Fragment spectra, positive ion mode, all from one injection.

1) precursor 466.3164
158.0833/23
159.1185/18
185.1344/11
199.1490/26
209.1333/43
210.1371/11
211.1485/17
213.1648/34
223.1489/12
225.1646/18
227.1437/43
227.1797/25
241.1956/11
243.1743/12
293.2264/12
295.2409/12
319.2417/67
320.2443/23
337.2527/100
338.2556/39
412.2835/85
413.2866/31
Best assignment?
C26H43NO6, seen as [M+H]+. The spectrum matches glycocholic acid, CC(CCC(=O)NCC(=O)O)C1CCC2C3C(O)CC4CC(O)CCC4(C)C3CC(O)C12C (MSI level 2). tR 592 s.
Fragment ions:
412.2835: C26H38NO3+ (3 H2O lost)
337.2527: C24H33O+
319.2417: C24H31+
243.1743: C17H23O+
241.1956: C18H25+
227.1797: C17H23+
227.1437: C16H19O+
225.1646: C17H21+
223.1489: C17H19+
213.1648: C16H21+
211.1485: C16H19+
209.1333: C16H17+
199.1490: C15H19+
185.1344: C14H17+
159.1185: C12H15+
158.0833: C7H12NO3+

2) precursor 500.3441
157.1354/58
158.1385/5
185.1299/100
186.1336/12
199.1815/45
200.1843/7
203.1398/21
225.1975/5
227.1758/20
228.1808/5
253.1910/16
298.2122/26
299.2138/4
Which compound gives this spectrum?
C24H46N5O6+; most likely C24H45N5O6 as [M+H]+. No structure assigned. Estimated probability 0.99. tR 475 s.
Fragment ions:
253.1910: C14H25N2O2+
227.1758: C12H23N2O2+
225.1975: C13H25N2O+
203.1398: C9H19N2O3+
199.1815: C11H23N2O+
185.1299: C9H17N2O2+
157.1354: C8H17N2O+

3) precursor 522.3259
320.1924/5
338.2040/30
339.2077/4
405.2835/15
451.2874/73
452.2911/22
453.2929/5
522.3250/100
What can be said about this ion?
C24H45N5NaO6+; most likely C24H45N5O6 as [M+Na]+. No structure assigned. Another ion of the same compound would help confirm this. Estimated probability 0.92. tR 473 s.
Fragment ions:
522.3250: C24H45N5NaO6+ precursor
451.2874: C21H40N4NaO5+ (C3H5NO lost)

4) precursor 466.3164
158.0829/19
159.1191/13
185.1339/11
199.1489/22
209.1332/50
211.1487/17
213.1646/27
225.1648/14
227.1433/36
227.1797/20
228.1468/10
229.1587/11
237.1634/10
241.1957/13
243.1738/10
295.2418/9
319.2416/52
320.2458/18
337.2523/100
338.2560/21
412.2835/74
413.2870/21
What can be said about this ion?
Formula C26H43NO6, ion [M+H]+. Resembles glycocholic acid (CC(CCC(=O)NCC(=O)O)C1CCC2C3C(O)CC4CC(O)CCC4(C)C3CC(O)C12C) but not peak for peak; possibly an isomer. tR 594 s.
Fragment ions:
412.2835: C26H38NO3+ (3 H2O lost)
337.2523: C24H33O+
319.2416: C24H31+
243.1738: C17H23O+
241.1957: C18H25+
237.1634: C18H21+
229.1587: C16H21O+
227.1797: C17H23+
227.1433: C16H19O+
225.1648: C17H21+
213.1646: C16H21+
211.1487: C16H19+
209.1332: C16H17+
199.1489: C15H19+
185.1339: C14H17+
159.1191: C12H15+
158.0829: C7H12NO3+

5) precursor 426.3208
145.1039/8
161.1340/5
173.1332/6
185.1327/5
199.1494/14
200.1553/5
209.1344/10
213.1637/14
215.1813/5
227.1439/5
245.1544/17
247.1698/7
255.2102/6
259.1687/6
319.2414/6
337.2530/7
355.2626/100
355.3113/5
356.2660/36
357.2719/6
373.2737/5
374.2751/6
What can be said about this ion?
[M+NH4]+ of C24H40O5: cholic acid, CC(CCC(=O)O)C1CCC2C3C(O)CC4CC(O)CCC4(C)C3CC(O)C12C, or an isomer much like it. Estimated probability 0.96. tR 637 s.
Fragment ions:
373.2737: C24H37O3+ (2 H2O + NH3 lost)
355.2626: C24H35O2+ (H9NO3 lost)
337.2530: C24H33O+ (H11NO4 lost)
227.1439: C16H19O+
215.1813: C16H23+
213.1637: C16H21+
209.1344: C16H17+
199.1494: C15H19+
185.1327: C14H17+
173.1332: C13H17+
161.1340: C12H17+
Structure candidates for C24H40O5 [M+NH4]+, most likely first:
cholic acid, CC(CCC(=O)O)C1CCC2C3C(O)CC4CC(O)CCC4(C)C3CC(O)C12C: 0.44
Muricholic acid, CC(CCC(=O)O)C1CCC2C3C(O)C(O)C4CC(O)CCC4(C)C3CCC12C: 0.10
CC(CCC(=O)O)C1C(O)CC2C3C(O)CC4CCCCC4(C)C3CC(O)C21C: 0.07
CC(CCC(=O)O)C1CC(O)C2C3CCC4CC(O)CCC4(C)C3C(O)CC12C: 0.05
1,3,12-Trihydroxycholan-24-oic acid, CC(CCC(=O)O)C1CCC2C3CCC4CC(O)CC(O)C4(C)C3CC(O)C12C: 0.04
none of these: 0.30

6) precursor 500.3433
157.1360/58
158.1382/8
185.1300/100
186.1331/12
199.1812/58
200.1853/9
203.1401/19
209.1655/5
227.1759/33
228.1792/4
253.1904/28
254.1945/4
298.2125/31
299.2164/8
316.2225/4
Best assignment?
C24H46N5O6+; most likely C24H45N5O6 as [M+H]+. No structure assigned. Estimated probability 0.99. tR 472 s.
Fragment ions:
316.2225: C15H30N3O4+
227.1759: C12H23N2O2+
209.1655: C12H21N2O+
203.1401: C9H19N2O3+
199.1812: C11H23N2O+
185.1300: C9H17N2O2+

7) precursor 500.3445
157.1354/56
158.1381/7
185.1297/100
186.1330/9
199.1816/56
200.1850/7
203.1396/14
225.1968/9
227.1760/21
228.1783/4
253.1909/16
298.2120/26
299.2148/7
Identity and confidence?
C24H46N5O6+; most likely C24H45N5O6 as [M+H]+. No structure assigned. Estimated probability 0.99. tR 476 s.
Fragment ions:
253.1909: C14H25N2O2+
227.1760: C12H23N2O2+
225.1968: C13H25N2O+
203.1396: C9H19N2O3+
199.1816: C11H23N2O+
185.1297: C9H17N2O2+
157.1354: C8H17N2O+

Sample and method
Source: Streptomyces
Instrument: Bruker maXis ESI Quadrupole TOF
Material: agar culture extract
Extract: methanol, solid phase extraction
Medium: YPM agar
Repository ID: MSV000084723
